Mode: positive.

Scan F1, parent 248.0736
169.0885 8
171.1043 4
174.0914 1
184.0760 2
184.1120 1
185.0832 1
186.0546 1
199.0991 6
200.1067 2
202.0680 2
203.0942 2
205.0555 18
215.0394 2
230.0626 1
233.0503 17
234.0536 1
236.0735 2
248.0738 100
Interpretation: Peaks explained: 230.0626 C13H12NOS+, 202.0680 C12H12NS+, 200.1067 C13H14NO+, 184.0760 C12H10NO+. C13H14NO2S+; most likely C13H13NO2S as [M+H]+. No structure assigned. Confidence 0.85. tR 18.7 min.

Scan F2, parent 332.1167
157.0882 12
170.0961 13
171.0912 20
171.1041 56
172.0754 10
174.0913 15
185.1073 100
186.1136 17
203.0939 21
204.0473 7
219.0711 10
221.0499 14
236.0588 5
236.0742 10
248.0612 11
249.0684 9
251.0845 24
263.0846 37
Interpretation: C15H18N5O2S+; most likely C15H17N5O2S as [M+H]+. No structure assigned. Likely class: Naphthalenes. Confidence 0.97. tR 18.1 min.

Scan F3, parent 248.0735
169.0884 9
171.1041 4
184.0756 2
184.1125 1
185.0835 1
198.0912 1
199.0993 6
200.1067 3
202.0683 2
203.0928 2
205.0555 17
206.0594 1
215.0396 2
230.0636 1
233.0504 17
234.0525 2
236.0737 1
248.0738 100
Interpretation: C13H14NO2S+; most likely C13H13NO2S as [M+H]+. No structure assigned. Confidence 0.85. tR 18.7 min.

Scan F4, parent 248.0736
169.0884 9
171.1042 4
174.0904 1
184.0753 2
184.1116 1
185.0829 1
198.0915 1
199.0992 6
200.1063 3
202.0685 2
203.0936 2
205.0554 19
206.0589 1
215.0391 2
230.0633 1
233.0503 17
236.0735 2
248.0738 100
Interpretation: C13H14NO2S+; most likely C13H13NO2S as [M+H]+. No structure assigned. Confidence 0.85. tR 18.7 min.

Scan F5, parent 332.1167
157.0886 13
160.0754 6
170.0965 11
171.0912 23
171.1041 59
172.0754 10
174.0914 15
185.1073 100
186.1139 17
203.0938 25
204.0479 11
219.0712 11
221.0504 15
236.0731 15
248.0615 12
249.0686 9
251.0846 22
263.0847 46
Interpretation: Peaks explained: 263.0847 C13H15N2O2S+, 248.0615 C10H10N5OS+, 221.0504 C9H9N4OS+, 219.0712 C10H11N4S+, 203.0938 C10H11N4O+, 185.1073 C12H13N2+. C15H18N5O2S+; most likely C15H17N5O2S as [M+H]+. No structure assigned. Likely class: Naphthalenes. Confidence 0.96. tR 18.2 min.

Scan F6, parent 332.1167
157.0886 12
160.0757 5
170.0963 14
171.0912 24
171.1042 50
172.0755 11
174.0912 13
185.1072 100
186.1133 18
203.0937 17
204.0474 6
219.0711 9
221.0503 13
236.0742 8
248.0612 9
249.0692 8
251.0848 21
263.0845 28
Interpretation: C15H18N5O2S+; most likely C15H17N5O2S as [M+H]+. No structure assigned. Likely class: Naphthalenes. Confidence 0.97. tR 18.1 min.

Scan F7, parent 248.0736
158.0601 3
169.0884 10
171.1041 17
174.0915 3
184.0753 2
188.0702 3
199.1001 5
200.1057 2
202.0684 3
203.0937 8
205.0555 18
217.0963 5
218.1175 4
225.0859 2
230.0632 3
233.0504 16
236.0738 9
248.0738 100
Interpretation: C13H14NO2S+; most likely C13H13NO2S as [M+H]+. No structure assigned. Confidence 0.85. tR 18.2 min.

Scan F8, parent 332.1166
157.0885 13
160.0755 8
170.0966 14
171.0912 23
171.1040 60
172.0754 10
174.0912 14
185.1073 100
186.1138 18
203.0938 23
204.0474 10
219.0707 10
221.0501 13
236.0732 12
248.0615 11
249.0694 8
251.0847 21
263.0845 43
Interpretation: C15H18N5O2S+; most likely C15H17N5O2S as [M+H]+. No structure assigned. Likely class: Naphthalenes. Confidence 0.96. tR 18.1 min.

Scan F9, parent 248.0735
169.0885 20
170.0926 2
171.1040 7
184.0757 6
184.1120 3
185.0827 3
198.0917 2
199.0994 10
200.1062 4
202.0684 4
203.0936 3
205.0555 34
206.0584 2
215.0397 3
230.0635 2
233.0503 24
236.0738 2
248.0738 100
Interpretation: C13H14NO2S+; most likely C13H13NO2S as [M+H]+. No structure assigned. Confidence 0.85. tR 18.5 min.

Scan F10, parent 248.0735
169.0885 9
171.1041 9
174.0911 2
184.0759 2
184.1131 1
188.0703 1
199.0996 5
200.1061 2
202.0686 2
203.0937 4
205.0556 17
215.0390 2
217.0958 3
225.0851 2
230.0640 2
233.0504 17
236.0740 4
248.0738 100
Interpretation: Fragments: 202.0686 C12H12NS+, 200.1061 C13H14NO+, 184.0759 C12H10NO+. C13H14NO2S+; most likely C13H13NO2S as [M+H]+. No structure assigned. Confidence 0.85. tR 18.4 min.

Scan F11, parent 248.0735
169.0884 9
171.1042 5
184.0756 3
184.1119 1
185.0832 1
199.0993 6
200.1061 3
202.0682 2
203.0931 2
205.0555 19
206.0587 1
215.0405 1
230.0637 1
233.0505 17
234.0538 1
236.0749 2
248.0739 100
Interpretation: Fragments: 200.1061 C13H14NO+, 184.0756 C12H10NO+. C13H14NO2S+; most likely C13H13NO2S as [M+H]+. No structure assigned. Confidence 0.85. tR 18.6 min.

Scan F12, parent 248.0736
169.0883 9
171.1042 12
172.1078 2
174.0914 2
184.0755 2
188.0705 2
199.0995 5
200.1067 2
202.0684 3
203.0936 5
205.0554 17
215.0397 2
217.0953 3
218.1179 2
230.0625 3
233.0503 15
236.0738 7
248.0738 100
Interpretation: Assigned ions: 230.0625 C13H12NOS+, 202.0684 C12H12NS+. The ion is C13H14NO2S+. Confidence 0.91. tR 18.3 min.

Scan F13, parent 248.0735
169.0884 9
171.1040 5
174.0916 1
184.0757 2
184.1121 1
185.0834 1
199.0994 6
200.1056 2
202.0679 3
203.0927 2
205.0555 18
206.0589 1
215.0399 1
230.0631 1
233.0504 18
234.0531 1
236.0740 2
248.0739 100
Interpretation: Assigned ions: 202.0679 C12H12NS+, 184.1121 C13H14N+, 184.0757 C12H10NO+. C13H14NO2S+; most likely C13H13NO2S as [M+H]+. No structure assigned. Confidence 0.85. tR 18.6 min.

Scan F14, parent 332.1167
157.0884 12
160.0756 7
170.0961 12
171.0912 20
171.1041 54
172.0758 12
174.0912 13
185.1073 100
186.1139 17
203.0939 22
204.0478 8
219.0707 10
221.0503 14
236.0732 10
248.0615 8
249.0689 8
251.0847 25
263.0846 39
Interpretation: C15H18N5O2S+; most likely C15H17N5O2S as [M+H]+. No structure assigned. Likely class: Naphthalenes. Confidence 0.97. tR 18.1 min.

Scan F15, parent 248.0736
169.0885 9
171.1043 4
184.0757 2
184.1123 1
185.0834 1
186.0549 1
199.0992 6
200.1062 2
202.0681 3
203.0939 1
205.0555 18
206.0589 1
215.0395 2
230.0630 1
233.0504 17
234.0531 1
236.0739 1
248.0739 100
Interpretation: Peaks explained: 202.0681 C12H12NS+, 200.1062 C13H14NO+, 184.0757 C12H10NO+. C13H14NO2S+; most likely C13H13NO2S as [M+H]+. No structure assigned. Confidence 0.85. tR 18.7 min.

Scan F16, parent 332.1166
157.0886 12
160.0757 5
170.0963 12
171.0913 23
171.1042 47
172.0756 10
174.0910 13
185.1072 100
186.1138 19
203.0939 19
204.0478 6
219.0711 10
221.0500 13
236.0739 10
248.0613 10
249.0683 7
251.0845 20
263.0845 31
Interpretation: Peaks explained: 263.0845 C13H15N2O2S+, 185.1072 C12H13N2+. C15H18N5O2S+; most likely C15H17N5O2S as [M+H]+. No structure assigned. Confidence 0.97. tR 18.1 min.

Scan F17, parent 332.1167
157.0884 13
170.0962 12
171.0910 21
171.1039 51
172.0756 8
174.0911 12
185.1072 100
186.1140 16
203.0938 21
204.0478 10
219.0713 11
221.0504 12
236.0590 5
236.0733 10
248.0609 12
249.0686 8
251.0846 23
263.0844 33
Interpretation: Main product ions: 263.0844 C13H15N2O2S+, 221.0504 C9H9N4OS+, 203.0938 C10H11N4O+, 185.1072 C12H13N2+. C15H18N5O2S+; most likely C15H17N5O2S as [M+H]+. No structure assigned. Likely class: Naphthalenes. Confidence 0.97. tR 18.1 min.

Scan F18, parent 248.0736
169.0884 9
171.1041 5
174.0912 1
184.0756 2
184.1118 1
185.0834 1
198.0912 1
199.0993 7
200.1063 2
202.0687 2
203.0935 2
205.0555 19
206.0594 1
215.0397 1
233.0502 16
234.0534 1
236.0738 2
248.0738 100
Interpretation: C13H14NO2S+; most likely C13H13NO2S as [M+H]+. No structure assigned. Confidence 0.85. tR 18.6 min.

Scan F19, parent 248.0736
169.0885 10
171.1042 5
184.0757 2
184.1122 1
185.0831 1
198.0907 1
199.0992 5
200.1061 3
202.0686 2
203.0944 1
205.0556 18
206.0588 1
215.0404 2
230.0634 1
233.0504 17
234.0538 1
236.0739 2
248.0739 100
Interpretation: Peaks explained: 202.0686 C12H12NS+, 200.1061 C13H14NO+. C13H14NO2S+; most likely C13H13NO2S as [M+H]+. No structure assigned. Confidence 0.85. tR 18.6 min.

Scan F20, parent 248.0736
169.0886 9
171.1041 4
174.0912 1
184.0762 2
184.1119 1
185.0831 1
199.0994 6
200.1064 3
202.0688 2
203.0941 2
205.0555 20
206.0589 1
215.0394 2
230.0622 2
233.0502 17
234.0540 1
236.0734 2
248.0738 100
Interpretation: Assigned ions: 200.1064 C13H14NO+, 184.0762 C12H10NO+. C13H14NO2S+; most likely C13H13NO2S as [M+H]+. No structure assigned. Confidence 0.85. tR 18.6 min.

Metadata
Source given for the study: environmental samples
Study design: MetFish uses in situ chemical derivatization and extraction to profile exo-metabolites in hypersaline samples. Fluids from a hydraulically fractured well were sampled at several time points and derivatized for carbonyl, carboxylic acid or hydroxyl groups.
Method: carbonyl derivatization
Dataset: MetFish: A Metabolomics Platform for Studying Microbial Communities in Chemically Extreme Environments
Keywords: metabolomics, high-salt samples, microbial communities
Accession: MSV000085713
